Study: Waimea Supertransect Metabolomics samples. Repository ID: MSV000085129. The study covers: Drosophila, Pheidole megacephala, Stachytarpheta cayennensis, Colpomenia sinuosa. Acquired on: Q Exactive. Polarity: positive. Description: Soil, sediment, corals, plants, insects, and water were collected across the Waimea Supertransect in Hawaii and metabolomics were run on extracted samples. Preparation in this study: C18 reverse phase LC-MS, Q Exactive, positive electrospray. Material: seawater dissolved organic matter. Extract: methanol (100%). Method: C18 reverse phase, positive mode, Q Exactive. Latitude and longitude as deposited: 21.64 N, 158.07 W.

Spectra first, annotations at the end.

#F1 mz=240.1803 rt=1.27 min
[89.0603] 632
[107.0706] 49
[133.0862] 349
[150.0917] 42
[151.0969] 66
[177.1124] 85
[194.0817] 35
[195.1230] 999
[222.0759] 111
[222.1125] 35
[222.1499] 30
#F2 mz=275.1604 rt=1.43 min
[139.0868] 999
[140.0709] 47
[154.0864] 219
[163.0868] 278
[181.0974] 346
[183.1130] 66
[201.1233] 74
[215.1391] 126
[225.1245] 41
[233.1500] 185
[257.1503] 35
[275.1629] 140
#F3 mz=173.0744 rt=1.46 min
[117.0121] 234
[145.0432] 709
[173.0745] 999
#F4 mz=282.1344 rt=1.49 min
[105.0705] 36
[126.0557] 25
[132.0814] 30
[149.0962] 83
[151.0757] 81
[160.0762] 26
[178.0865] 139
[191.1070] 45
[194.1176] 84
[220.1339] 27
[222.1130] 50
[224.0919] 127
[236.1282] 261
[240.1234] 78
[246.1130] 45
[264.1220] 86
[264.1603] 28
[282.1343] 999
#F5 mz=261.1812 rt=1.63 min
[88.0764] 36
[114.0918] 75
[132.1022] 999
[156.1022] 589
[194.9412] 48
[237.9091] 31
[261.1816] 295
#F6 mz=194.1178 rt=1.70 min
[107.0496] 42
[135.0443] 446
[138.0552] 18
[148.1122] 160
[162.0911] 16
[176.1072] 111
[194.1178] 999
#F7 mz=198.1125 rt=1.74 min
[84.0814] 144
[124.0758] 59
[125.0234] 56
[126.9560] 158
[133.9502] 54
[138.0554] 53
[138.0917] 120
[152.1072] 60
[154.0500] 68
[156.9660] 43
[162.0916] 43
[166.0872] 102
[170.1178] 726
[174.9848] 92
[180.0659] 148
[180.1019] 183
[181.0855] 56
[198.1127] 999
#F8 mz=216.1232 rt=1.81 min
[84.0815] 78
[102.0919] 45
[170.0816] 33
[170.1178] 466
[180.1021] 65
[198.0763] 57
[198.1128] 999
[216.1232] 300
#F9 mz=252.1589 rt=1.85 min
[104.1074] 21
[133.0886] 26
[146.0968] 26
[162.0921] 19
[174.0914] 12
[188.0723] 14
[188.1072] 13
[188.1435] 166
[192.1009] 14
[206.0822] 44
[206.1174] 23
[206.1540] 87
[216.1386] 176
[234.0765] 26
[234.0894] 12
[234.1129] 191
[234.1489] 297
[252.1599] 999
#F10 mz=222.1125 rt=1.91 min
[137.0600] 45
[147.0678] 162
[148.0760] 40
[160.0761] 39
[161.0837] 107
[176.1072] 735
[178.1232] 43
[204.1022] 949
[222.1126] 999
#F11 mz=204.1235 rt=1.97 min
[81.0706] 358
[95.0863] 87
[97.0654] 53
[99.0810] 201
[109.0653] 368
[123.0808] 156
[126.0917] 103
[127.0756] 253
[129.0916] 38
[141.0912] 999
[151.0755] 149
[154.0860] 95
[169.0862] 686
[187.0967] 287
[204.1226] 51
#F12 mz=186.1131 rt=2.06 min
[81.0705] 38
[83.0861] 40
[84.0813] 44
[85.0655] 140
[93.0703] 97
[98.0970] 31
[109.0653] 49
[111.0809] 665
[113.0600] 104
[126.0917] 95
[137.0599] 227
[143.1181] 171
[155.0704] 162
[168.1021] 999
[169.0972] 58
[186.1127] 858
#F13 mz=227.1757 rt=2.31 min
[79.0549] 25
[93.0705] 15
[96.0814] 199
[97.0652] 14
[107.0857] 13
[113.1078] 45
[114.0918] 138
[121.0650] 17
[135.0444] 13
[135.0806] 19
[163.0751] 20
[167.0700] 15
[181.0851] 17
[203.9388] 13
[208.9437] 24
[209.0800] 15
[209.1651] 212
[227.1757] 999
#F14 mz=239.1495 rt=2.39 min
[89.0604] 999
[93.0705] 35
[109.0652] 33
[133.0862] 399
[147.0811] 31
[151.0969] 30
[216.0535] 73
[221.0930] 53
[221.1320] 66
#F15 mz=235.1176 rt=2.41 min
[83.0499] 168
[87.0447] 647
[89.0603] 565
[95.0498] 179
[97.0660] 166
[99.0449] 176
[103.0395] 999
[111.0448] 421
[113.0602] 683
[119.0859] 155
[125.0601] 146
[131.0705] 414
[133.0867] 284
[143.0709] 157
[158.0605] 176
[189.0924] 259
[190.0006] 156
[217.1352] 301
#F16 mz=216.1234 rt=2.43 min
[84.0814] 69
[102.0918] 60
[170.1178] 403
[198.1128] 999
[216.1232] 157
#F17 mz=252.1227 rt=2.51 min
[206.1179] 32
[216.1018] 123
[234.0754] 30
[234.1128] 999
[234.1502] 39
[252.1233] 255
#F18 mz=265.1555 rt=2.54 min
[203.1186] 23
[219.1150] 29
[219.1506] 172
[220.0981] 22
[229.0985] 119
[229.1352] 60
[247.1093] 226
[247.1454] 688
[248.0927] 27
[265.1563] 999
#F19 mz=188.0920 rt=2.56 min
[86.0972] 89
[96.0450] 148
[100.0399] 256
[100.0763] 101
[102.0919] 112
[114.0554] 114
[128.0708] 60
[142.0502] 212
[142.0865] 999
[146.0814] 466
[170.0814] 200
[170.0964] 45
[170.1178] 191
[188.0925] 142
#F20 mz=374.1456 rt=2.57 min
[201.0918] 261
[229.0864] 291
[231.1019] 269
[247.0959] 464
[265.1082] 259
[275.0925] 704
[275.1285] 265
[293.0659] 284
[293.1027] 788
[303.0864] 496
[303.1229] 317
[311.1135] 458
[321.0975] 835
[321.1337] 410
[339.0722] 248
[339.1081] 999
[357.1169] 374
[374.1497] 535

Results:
F1 (240.1803): C10H26NO5+; most likely C10H22O5 as [M+NH4]+. No structure assigned. Likely class: Organooxygen compounds.
Peak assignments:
  89.0603 C4H9O2+ (C6H17NO3 lost)
  107.0706 C4H11O3+ (C6H15NO2 lost)
  151.0969 C6H15O4+ (C4H11NO lost)
  177.1124 C8H17O4+ (C2H9NO lost)
  195.1230 C8H19O5+ (C2H7N lost)
Ranked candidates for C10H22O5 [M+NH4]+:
  3,6,9,12-Tetraoxatetradecan-1-ol, CCOCCOCCOCCOCCO: 43%
  something else: 57%
F2 (275.1604): Ion formula C12H23N2O5+; adduct and structure open.
Peak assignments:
  139.0868 C7H11N2O+ (C5H12O4 lost)
  140.0709 C7H10NO2+ (C5H13NO3 lost)
  154.0864 C8H12NO2+ (C4H11NO3 lost)
  163.0868 C9H11N2O+ (C3H12O4 lost)
  181.0974 C9H13N2O2+ (C3H10O3 lost)
  183.1130 C9H15N2O2+ (C3H8O3 lost)
  201.1233 C9H17N2O3+ (C3H6O2 lost)
  215.1391 C10H19N2O3+ (C2H4O2 lost)
  225.1245 C11H17N2O3+ (CH6O2 lost)
  233.1500 C10H21N2O4+ (C2H2O lost)
  275.1629 precursor
F3 (173.0744): C7H13N2OS+; most likely C7H12N2OS as [M+H]+. No structure assigned.
Peak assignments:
  117.0121 C3H5N2OS+ (C4H8 lost)
  145.0432 C5H9N2OS+ (C2H4 lost)
  173.0745 precursor
Ranked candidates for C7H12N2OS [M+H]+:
  3-ethyl-2-ethylimino-1,3-thiazolidin-4-one, CCN=C1SCC(=O)N1CC: 13%
  1,3-diethyl-2-sulfanylideneimidazolidin-4-one, CCN1CC(=O)N(CC)C1=S: 9%
  something else: 78%
F4 (282.1344): C14H20NO5+; most likely C14H19NO5 as [M+H]+. No structure assigned. Likely class: Carboxylic acids and derivatives.
Peak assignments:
  105.0705 C8H9+ (C6H11NO5 lost)
  126.0557 C6H8NO2+ (C8H12O3 lost)
  132.0814 C9H10N+ (C5H10O5 lost)
  149.0962 C10H13O+ (C4H7NO4 lost)
  151.0757 C9H11O2+ (C5H9NO3 lost)
  160.0762 C10H10NO+ (C4H10O4 lost)
  178.0865 C10H12NO2+ (C4H8O3 lost)
  191.1070 C12H15O2+ (C2H5NO3 lost)
  194.1176 C11H16NO2+ (C3H4O3 lost)
  220.1339 C13H18NO2+ (CH2O3 lost)
  222.1130 C12H16NO3+ (C2H4O2 lost)
  224.0919 C11H14NO4+ (C3H6O lost)
  236.1282 C13H18NO3+ (CH2O2 lost)
  240.1234 C12H18NO4+ (C2H2O lost)
  246.1130 C14H16NO3+ (2 H2O lost)
  282.1343 precursor
Ranked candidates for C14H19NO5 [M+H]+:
  CC(=O)C=CC=C(C)C1CNC(C(=O)O)C1CC(=O)O (in silico): 22%
  something else: 78%
F5 (261.1812): Ion formula C12H25N2O4+; adduct and structure open.
Peak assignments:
  114.0918 C6H12NO+ (C6H13NO3 lost)
  132.1022 C6H14NO2+ (C6H11NO2 lost)
  156.1022 C8H14NO2+ (C4H11NO2 lost)
  261.1816 precursor
F6 (194.1178): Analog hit: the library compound | CC(NC(C(=O)O)c1ccccc1)C(O)O | [M+H]+ | delta -31.9898 | -O2. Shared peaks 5, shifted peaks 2. That gives C11H15NO2 ([M+H]+). The formula is firmer than the structure.
Peak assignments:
  107.0496 C7H7O+ (C4H9NO lost)
  135.0443 C8H7O2+ (C3H9N lost)
  148.1122 C10H14N+ (CH2O2 lost)
  162.0911 C10H12NO+ (CH4O lost)
  176.1072 C11H14NO+ (H2O lost)
  194.1178 precursor
F7 (198.1125): Ion formula C10H16NO3+; adduct and structure open.
Peak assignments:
  84.0814 C5H10N+ (C5H6O3 lost)
  124.0758 C7H10NO+ (C3H6O2 lost)
  125.0234 C6H5O3+ (C4H11N lost)
  138.0554 C7H8NO2+ (C3H8O lost)
  138.0917 C8H12NO+ (C2H4O2 lost)
  152.1072 C9H14NO+ (CH2O2 lost)
  154.0500 C7H8NO3+ (C3H8 lost)
  162.0916 C10H12NO+ (2 H2O lost)
  166.0872 C9H12NO2+ (CH4O lost)
  170.1178 C9H16NO2+ (CO lost)
  180.1019 C10H14NO2+ (H2O lost)
  198.1127 precursor
F8 (216.1232): C10H18NO4+; most likely C10H17NO4 as [M+H]+. No structure assigned.
Peak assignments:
  84.0815 C5H10N+ (C5H8O4 lost)
  102.0919 C5H12NO+ (C5H6O3 lost)
  170.1178 C9H16NO2+ (CH2O2 lost)
  180.1021 C10H14NO2+ (2 H2O lost)
  198.1128 C10H16NO3+ (H2O lost)
  216.1232 precursor
F9 (252.1589): C14H22NO3+; most likely C14H21NO3 as [M+H]+. No structure assigned.
Peak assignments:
  104.1074 C5H14NO+ (C9H8O2 lost)
  146.0968 C10H12N+ (C4H10O3 lost)
  162.0921 C10H12NO+ (C4H10O2 lost)
  174.0914 C11H12NO+ (C3H10O2 lost)
  188.1072 C12H14NO+ (C2H8O2 lost)
  188.1435 C13H18N+ (CH2O2 + H2O lost)
  206.1540 C13H20NO+ (CH2O2 lost)
  216.1386 C14H18NO+ (2 H2O lost)
  234.1489 C14H20NO2+ (H2O lost)
  252.1599 precursor
F10 (222.1125): C12H16NO3+; most likely C12H15NO3 as [M+H]+. No structure assigned.
Peak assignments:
  137.0600 C8H9O2+ (C4H7NO lost)
  147.0678 C9H9NO+•
  148.0760 C9H10NO+ (C3H6O2 lost)
  160.0761 C10H10NO+ (C2H6O2 lost)
  161.0837 C10H11NO+•
  176.1072 C11H14NO+ (CH2O2 lost)
  178.1232 C11H16NO+ (CO2 lost)
  204.1022 C12H14NO2+ (H2O lost)
  222.1126 precursor
F11 (204.1235): Ion formula C9H18NO4+; adduct and structure open.
Peak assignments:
  81.0706 C6H9+ (C3H9NO4 lost)
  95.0863 C7H11+ (C2H7NO4 lost)
  97.0654 C6H9O+ (C3H9NO3 lost)
  99.0810 C6H11O+ (C3H7NO3 lost)
  109.0653 C7H9O+ (C2H9NO3 lost)
  123.0808 C8H11O+ (CH7NO3 lost)
  127.0756 C7H11O2+ (C2H7NO2 lost)
  141.0912 C8H13O2+ (CH5NO2 lost)
  151.0755 C9H11O2+ (2 H2O + NH3 lost)
  154.0860 C8H12NO2+ (CH6O2 lost)
  169.0862 C9H13O3+ (H2O + NH3 lost)
  187.0967 C9H15O4+ (NH3 lost)
  204.1226 precursor
F12 (186.1131): Ion formula C9H16NO3+; adduct and structure open.
Peak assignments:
  84.0813 C5H10N+ (C4H6O3 lost)
  85.0655 C5H9O+ (C4H7NO2 lost)
  93.0703 C7H9+ (C2H7NO3 lost)
  109.0653 C7H9O+ (C2H7NO2 lost)
  111.0809 C7H11O+ (C2H5NO2 lost)
  113.0600 C6H9O2+ (C3H7NO lost)
  126.0917 C7H12NO+ (C2H4O2 lost)
  137.0599 C8H9O2+ (CH7NO lost)
  155.0704 C8H11O3+ (CH5N lost)
  168.1021 C9H14NO2+ (H2O lost)
  186.1127 precursor
F13 (227.1757): Ion formula C12H23N2O2+; adduct and structure open.
Peak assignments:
  79.0549 C6H7+ (C6H16N2O2 lost)
  93.0705 C7H9+ (C5H14N2O2 lost)
  96.0814 C6H10N+ (C6H13NO2 lost)
  97.0652 C6H9O+ (C6H14N2O lost)
  107.0857 C8H11+ (C4H12N2O2 lost)
  113.1078 C6H13N2+ (C6H10O2 lost)
  114.0918 C6H12NO+ (C6H11NO lost)
  121.0650 C8H9O+ (C4H14N2O lost)
  135.0806 C9H11O+ (C3H12N2O lost)
  209.1651 C12H21N2O+ (H2O lost)
  227.1757 precursor
F14 (239.1495): Ion formula C10H23O6+; adduct and structure open. May be an in-source fragment.
Peak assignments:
  89.0604 C4H9O2+ (C6H14O4 lost)
  133.0862 C6H13O3+ (C4H10O3 lost)
F15 (235.1176): Ion formula C10H19O6+; adduct and structure open. May be an in-source fragment.
Peak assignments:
  83.0499 C5H7O+ (C5H12O5 lost)
  87.0447 C4H7O2+ (C6H12O4 lost)
  89.0603 C4H9O2+ (C6H10O4 lost)
  95.0498 C6H7O+ (C4H12O5 lost)
  97.0660 C6H9O+ (C4H10O5 lost)
  99.0449 C5H7O2+ (C5H12O4 lost)
  103.0395 C4H7O3+ (C6H12O3 lost)
  111.0448 C6H7O2+ (C4H12O4 lost)
  113.0602 C6H9O2+ (C4H10O4 lost)
  119.0859 C9H11+ (CH8O6 lost)
  125.0601 C7H9O2+ (C3H10O4 lost)
  131.0705 C6H11O3+ (C4H8O3 lost)
  133.0867 C6H13O3+ (C4H6O3 lost)
  143.0709 C7H11O3+ (C3H8O3 lost)
F16 (216.1234): C10H18NO4+; most likely C10H17NO4 as [M+H]+. No structure assigned.
Peak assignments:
  84.0814 C5H10N+ (C5H8O4 lost)
  102.0918 C5H12NO+ (C5H6O3 lost)
  170.1178 C9H16NO2+ (CH2O2 lost)
  198.1128 C10H16NO3+ (H2O lost)
  216.1232 precursor
F17 (252.1227): Ion formula C13H18NO4+; adduct and structure open.
Peak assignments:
  234.1128 C13H16NO3+ (H2O lost)
  252.1233 precursor
F18 (265.1555): Ion formula C14H21N2O3+; adduct and structure open.
Peak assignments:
  219.1506 C13H19N2O+ (CH2O2 lost)
  229.1352 C14H17N2O+ (2 H2O lost)
  247.1454 C14H19N2O2+ (H2O lost)
  265.1563 precursor
F19 (188.0920): C8H14NO4+; most likely C8H13NO4 as [M+H]+. No structure assigned.
Peak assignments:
  86.0972 C5H12N+ (C3H2O4 lost)
  96.0450 C5H6NO+ (C3H8O3 lost)
  100.0399 C4H6NO2+ (C4H8O2 lost)
  100.0763 C5H10NO+ (C3H4O3 lost)
  102.0919 C5H12NO+ (C3H2O3 lost)
  114.0554 C5H8NO2+ (C3H6O2 lost)
  128.0708 C6H10NO2+ (C2H4O2 lost)
  142.0502 C6H8NO3+ (C2H6O lost)
  142.0865 C7H12NO2+ (CH2O2 lost)
  146.0814 C6H12NO3+ (C2H2O lost)
  170.0814 C8H12NO3+ (H2O lost)
  188.0925 precursor
F20 (374.1456): C16H24NO9+; most likely C16H20O9 as [M+NH4]+. No structure assigned.
Peak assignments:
  201.0918 C13H13O2+ (C3H11NO7 lost)
  229.0864 C14H13O3+ (C2H11NO6 lost)
  231.1019 C14H15O3+ (C2H9NO6 lost)
  265.1082 C14H17O5+ (C2H7NO4 lost)
  275.0925 C15H15O5+ (CH9NO4 lost)
  293.0659 C14H13O7+ (C2H11NO2 lost)
  293.1027 C15H17O6+ (CH7NO3 lost)
  303.0864 C16H15O6+ (H9NO3 lost)
  311.1135 C15H19O7+ (CH5NO2 lost)
  321.0975 C16H17O7+ (2 H2O + NH3 lost)
  339.1081 C16H19O8+ (H2O + NH3 lost)
  374.1497 precursor
